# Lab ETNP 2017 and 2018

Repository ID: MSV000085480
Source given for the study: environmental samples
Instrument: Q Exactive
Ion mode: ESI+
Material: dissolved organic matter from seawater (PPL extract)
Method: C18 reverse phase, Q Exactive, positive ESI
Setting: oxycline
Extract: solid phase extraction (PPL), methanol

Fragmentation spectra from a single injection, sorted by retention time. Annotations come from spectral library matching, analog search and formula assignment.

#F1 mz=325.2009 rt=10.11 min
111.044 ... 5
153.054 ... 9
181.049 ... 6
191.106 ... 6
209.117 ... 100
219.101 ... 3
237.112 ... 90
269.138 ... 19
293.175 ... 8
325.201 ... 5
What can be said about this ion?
Tentative composition C18H29O5+.

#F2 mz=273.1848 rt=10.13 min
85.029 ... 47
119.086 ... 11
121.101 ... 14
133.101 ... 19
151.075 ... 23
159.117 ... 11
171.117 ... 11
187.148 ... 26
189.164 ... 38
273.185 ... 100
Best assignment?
Composition C18H25O2+; not identified further.

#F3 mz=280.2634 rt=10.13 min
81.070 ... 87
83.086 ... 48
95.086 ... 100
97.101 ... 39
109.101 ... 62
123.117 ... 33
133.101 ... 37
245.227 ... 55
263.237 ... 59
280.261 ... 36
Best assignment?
Composition C18H34NO+; not identified further. Likely class: Fatty Acyls.

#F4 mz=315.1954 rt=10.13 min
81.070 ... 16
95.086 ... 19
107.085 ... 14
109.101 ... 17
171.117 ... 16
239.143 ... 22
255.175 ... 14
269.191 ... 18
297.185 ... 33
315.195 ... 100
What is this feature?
Composition C20H27O3+; not identified further.
Candidates, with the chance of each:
  4-Oxoretinoic acid, CC(C=CC1=C(C)C(=O)CCC1(C)C)=CC=CC(C)=CC(=O)O as [M+H]+ 17%
  Jatrointelone A from S.guyanensis, CC1=CC2(O)C(=O)C(C)=CC3C(CCC(C)(O)CC2C1=O)C3(C)C as [M+H-H2O]+ 5%
  xeniolide A, C=C1CC(O)C=C(C)CCC2C(=CC=CC(C)(C)O)C(=O)OCC12 as [M+H-H2O]+ 4%
  Jatrointelone L from S.guyanensis, CC1CC2C(CCC3(C)OC3C3=C(C1=O)C(O)C(C)C3=O)C2(C)C as [M+H-H2O]+ 3%
  none of these 71%

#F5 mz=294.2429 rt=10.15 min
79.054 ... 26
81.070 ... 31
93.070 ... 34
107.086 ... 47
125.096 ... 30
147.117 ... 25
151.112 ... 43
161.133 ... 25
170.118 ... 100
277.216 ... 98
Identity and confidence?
Composition C18H32NO2+; not identified further.

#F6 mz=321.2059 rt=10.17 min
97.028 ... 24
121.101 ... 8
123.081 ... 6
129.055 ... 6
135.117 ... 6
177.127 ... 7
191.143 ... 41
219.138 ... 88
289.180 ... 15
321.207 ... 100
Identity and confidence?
Composition C19H29O4+; not identified further.

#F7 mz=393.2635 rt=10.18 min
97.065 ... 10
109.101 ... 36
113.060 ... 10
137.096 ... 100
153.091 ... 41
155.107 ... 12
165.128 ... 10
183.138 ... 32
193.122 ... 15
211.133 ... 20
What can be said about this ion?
Composition C23H37O5+; not identified further.

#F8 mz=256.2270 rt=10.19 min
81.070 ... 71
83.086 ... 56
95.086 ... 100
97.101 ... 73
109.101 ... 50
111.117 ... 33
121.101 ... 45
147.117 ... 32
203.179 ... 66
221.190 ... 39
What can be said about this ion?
Composition C15H30NO2+; not identified further.

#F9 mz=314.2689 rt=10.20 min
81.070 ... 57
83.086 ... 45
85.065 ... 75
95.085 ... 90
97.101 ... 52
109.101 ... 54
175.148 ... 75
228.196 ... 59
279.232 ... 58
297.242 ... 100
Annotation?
Composition C18H36NO3+; not identified further.

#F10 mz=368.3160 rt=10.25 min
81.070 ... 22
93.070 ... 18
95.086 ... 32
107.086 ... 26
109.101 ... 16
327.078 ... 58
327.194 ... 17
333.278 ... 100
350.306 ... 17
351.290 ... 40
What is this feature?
C22H42NO3+; most likely C22H38O3 as [M+NH4]+. No structure assigned.
Candidates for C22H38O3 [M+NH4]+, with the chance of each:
  3,4-Dimethyl-5-pentyl-2-furanundecanoic acid, CCCCCc1oc(CCCCCCCCCCC(=O)O)c(C)c1C 11%
  11-(5-hexyl-4-methylfuran-2-yl)undecanoic acid, CCCCCCc1oc(CCCCCCCCCCC(=O)O)cc1C 3%
  none of these 86%

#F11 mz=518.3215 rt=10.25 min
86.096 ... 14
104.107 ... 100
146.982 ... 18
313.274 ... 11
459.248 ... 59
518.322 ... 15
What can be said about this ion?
LPC 16:0, C24H50NO7P, [M+Na]+ (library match). The spectrum gives chain length, not branching or attachment site. (lysophosphatidylcholine)

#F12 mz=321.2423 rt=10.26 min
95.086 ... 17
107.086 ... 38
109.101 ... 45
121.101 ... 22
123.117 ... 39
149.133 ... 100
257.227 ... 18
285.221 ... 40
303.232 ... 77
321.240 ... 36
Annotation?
Composition C20H33O3+; not identified further. Likely class: Prenol lipids.

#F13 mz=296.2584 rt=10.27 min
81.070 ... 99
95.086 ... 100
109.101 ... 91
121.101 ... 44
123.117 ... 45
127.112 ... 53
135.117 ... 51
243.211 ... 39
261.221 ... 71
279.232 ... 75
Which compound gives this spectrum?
Composition C18H34NO2+; not identified further. Likely class: Fatty Acyls.

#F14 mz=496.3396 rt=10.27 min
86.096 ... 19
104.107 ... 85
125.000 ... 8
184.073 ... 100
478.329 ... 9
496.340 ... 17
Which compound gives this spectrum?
Level 3: LPC 16:0 | C24H50NO7P | [M+H]+.

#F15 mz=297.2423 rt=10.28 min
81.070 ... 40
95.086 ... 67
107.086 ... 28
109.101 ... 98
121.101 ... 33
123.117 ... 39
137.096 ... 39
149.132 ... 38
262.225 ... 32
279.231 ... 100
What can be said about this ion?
Composition C18H33O3+; not identified further.

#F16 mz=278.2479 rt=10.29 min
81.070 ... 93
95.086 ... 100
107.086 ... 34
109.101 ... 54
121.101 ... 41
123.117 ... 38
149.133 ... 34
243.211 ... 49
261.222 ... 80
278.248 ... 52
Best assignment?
Composition C18H32NO+; not identified further.

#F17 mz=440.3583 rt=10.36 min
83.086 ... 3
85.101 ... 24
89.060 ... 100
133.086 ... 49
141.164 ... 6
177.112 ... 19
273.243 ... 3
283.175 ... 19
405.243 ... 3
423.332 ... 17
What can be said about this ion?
C22H50NO7+; most likely C22H46O7 as [M+NH4]+. No structure assigned. Likely class: Organooxygen compounds.
Candidates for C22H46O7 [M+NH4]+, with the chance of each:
  CCCCCCCCCCOCCOCCOCCOCCOCCOCCO 45%
  CC(C)CCCCCCCOCCOCCOCCOCCOCCOCCO 6%
  none of these 49%

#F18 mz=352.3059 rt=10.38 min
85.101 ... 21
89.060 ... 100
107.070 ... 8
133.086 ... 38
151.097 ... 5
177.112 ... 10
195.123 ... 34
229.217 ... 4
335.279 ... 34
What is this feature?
C18H42NO5+; most likely C18H38O5 as [M+NH4]+. No structure assigned. Likely class: Organooxygen compounds.
Candidates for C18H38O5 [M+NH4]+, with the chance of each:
  2-[2-[2-(2-decoxyethoxy)ethoxy]ethoxy]ethanol, CCCCCCCCCCOCCOCCOCCOCCO 37%
  2-[2-[2-[2-(8-methylnonoxy)ethoxy]ethoxy]ethoxy]ethanol, CC(C)CCCCCCCOCCOCCOCCOCCO 5%
  none of these 58%

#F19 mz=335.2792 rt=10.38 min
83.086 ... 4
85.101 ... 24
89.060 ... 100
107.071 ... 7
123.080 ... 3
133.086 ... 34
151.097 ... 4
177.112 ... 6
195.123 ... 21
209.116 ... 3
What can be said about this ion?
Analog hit: Tetraethyleneglycol monobutyl ether | CCCCOCCOCCOCCOCCO | [M+H]+ | delta +84.0939 | +C6H12. Ion C18H39O5+, neutral C18H38O5. The formula is firmer than the structure. May be an in-source fragment of F18.

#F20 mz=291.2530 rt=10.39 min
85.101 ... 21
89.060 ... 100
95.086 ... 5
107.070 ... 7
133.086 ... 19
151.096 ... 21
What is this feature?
C16H35O4+; most likely C16H34O4 as [M+H]+. No structure assigned. Likely class: Organooxygen compounds.
Candidates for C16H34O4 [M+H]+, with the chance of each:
  2-[2-(2-decoxyethoxy)ethoxy]ethanol, CCCCCCCCCCOCCOCCOCCO 30%
  2-[2-[2-(8-methylnonoxy)ethoxy]ethoxy]ethanol, CC(C)CCCCCCCOCCOCCOCCO 16%
  2-[2-[2-(7-methylnonoxy)ethoxy]ethoxy]ethanol, CCC(C)CCCCCCOCCOCCOCCO 6%
  2-[2-[2-(3-methylnonoxy)ethoxy]ethoxy]ethanol, CCCCCCC(C)CCOCCOCCOCCO 6%
  none of these 42%

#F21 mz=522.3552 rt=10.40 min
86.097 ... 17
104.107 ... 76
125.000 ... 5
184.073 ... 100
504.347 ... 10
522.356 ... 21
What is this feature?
[M+H]+ of LPC 18:1, C26H52NO7P (rule-based lipid annotation).

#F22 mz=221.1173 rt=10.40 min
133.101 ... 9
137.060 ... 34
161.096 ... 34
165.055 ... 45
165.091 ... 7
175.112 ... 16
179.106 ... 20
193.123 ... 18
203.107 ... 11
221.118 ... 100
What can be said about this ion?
C13H17O3+; most likely C13H16O3 as [M+H]+. No structure assigned.
Candidates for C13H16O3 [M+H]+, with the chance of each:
  CC(=O)C=CC12OC1(C)C=CC(=O)C2(C)C 15%
  7-tert-butyl-1-oxaspiro[4.5]deca-6,9-diene-2,8-dione, CC(C)(C)C1=CC2(C=CC1=O)CCC(=O)O2 5%
  none of these 80%

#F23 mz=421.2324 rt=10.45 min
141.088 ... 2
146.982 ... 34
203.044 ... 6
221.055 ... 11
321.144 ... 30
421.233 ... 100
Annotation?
C18H39NaO7P+; most likely C18H39O7P as [M+Na]+. No structure assigned. Likely class: Organic phosphoric acids and derivatives.
Candidates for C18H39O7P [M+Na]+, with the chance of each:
  Tri(butoxyethyl)phosphate, CCCCOCCOP(=O)(OCCOCCCC)OCCOCCCC 17%
  none of these 83%

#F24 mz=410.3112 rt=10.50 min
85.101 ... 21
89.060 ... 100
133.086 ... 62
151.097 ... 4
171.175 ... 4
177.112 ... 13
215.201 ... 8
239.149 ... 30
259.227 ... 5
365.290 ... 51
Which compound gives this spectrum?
C20H44NO7+; most likely C20H40O7 as [M+NH4]+. No structure assigned. Likely class: Carboxylic acids and derivatives.
Candidates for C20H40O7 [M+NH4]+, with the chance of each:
  CCCCCCCCCOCCOCCOCCOCCOCCOC=O (in silico) 14%
  none of these 86%

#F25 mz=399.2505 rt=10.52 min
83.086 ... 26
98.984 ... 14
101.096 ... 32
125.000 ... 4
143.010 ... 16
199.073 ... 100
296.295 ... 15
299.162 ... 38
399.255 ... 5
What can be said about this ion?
Putatively Tri(butoxyethyl)phosphate (C18H39O7P, [M+H]+): C(COP(=O)(OCCOCCCC)OCCOCCCC)OCCCC. Compound class: Organic phosphoric acids and derivatives.

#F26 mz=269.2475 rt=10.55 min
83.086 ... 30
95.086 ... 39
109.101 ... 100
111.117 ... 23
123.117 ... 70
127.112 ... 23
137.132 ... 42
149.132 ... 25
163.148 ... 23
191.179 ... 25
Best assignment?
C17H33O2+; most likely C17H32O2 as [M+H]+. No structure assigned.

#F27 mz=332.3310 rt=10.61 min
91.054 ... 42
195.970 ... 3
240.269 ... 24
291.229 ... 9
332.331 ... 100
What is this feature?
Benzyl-dimethyl-tetradecylammonium, CCCCCCCCCCCCCC[N+](C)(C)Cc1ccccc1 or a close isomer (C23H42N, [M]+). Likely class: Benzene and substituted derivatives.
Candidates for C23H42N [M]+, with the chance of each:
  Benzyl-dimethyl-tetradecylammonium, CCCCCCCCCCCCCC[N+](C)(C)Cc1ccccc1 99%
  none of these 1%

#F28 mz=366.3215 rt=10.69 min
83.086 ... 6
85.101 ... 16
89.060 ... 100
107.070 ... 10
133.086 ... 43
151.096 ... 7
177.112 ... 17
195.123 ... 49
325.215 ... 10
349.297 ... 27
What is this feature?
C19H44NO5+; most likely C19H40O5 as [M+NH4]+. No structure assigned. Likely class: Organooxygen compounds.
Candidates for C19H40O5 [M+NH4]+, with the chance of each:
  2-[2-[2-(2-undecoxyethoxy)ethoxy]ethoxy]ethanol, CCCCCCCCCCCOCCOCCOCCOCCO 49%
  none of these 51%

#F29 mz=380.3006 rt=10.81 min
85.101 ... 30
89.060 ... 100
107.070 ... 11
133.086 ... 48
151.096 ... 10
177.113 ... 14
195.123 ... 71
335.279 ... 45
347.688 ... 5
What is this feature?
C19H42NO6+; most likely C19H38O6 as [M+NH4]+. No structure assigned. Likely class: Carboxylic acids and derivatives.
Candidates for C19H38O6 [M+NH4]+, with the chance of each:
  CCCCCCCCCCOCCOCCOCCOCCOC=O (in silico) 18%
  none of these 82%

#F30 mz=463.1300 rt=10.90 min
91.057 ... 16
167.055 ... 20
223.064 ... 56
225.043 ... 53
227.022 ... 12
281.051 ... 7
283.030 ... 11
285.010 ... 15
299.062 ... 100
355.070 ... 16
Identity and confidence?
Composition C23H22F3N2O3S+; not identified further.

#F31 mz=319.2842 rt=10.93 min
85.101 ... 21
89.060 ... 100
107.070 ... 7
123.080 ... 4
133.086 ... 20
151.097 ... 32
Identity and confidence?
Formula C18H38O4, ion [M+H]+. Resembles Triethylene Glycol Monododecyl Ether (CCCCCCCCCCCCOCCOCCOCCO) but not peak for peak; possibly an isomer. Chain isomers are possible.

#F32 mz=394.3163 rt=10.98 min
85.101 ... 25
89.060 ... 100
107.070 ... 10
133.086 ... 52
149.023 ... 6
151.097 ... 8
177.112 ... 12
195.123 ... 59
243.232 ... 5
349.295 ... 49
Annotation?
C20H44NO6+; most likely C20H40O6 as [M+NH4]+. No structure assigned. Likely class: Carboxylic acids and derivatives.
Candidates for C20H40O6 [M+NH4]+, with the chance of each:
  CCCCCCCCCCCOCCOCCOCCOCCOC=O (in silico) 11%
  CCCCCCCCC=COCCOCCOCCOCCOCCO (in silico) 3%
  none of these 86%

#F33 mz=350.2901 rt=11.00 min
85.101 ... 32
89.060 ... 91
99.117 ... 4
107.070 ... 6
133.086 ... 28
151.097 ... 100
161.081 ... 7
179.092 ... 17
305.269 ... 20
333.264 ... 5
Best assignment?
C18H40NO5+; most likely C18H36O5 as [M+NH4]+. No structure assigned.
Candidates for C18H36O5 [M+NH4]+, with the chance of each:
  CCCCCCCCCCCOCCOCCOCCOC=O (in silico) 15%
  none of these 85%

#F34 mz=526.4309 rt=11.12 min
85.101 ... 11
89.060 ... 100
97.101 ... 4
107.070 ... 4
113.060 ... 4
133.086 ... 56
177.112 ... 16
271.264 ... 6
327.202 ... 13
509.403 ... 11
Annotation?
C27H60NO8+; most likely C27H56O8 as [M+NH4]+. No structure assigned. Likely class: Organooxygen compounds.
Candidates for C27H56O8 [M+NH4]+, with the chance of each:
  CCCCCCCCCCCCCOCCOCCOCCOCCOCCOCCOCCO 19%
  CCCCCCCCCCCC(C)OCCOCCOCCOCCOCCOCCOCCO (in silico) 10%
  none of these 71%

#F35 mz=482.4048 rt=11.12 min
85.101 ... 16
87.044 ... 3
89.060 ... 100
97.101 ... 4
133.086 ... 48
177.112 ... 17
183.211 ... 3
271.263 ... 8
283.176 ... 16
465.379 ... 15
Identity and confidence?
C25H56NO7+; most likely C25H52O7 as [M+NH4]+. No structure assigned. Likely class: Organooxygen compounds.
Candidates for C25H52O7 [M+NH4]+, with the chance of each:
  CCCCCCCCCCCCCOCCOCCOCCOCCOCCOCCO 30%
  CC(C)CCCCCCCCCCOCCOCCOCCOCCOCCOCCO 9%
  none of these 61%

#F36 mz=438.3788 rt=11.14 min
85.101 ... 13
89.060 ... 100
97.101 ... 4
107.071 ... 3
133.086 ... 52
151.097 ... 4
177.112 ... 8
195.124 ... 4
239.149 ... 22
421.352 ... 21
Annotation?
C23H52NO6+; most likely C23H48O6 as [M+NH4]+. No structure assigned. Likely class: Organooxygen compounds.
Candidates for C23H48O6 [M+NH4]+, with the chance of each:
  2-[2-[2-[2-(2-tridecoxyethoxy)ethoxy]ethoxy]ethoxy]ethanol, CCCCCCCCCCCCCOCCOCCOCCOCCOCCO 30%
  none of these 70%

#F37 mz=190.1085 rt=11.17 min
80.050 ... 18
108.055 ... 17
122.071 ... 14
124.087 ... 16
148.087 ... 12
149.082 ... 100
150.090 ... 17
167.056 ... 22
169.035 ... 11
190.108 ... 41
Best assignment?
Composition C9H12N5+; not identified further.

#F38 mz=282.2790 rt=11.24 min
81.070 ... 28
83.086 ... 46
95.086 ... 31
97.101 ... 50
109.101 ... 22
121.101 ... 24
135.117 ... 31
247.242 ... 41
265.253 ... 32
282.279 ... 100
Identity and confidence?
Composition C18H36NO+; not identified further. Likely class: Fatty Acyls. Possibly formed in the source.
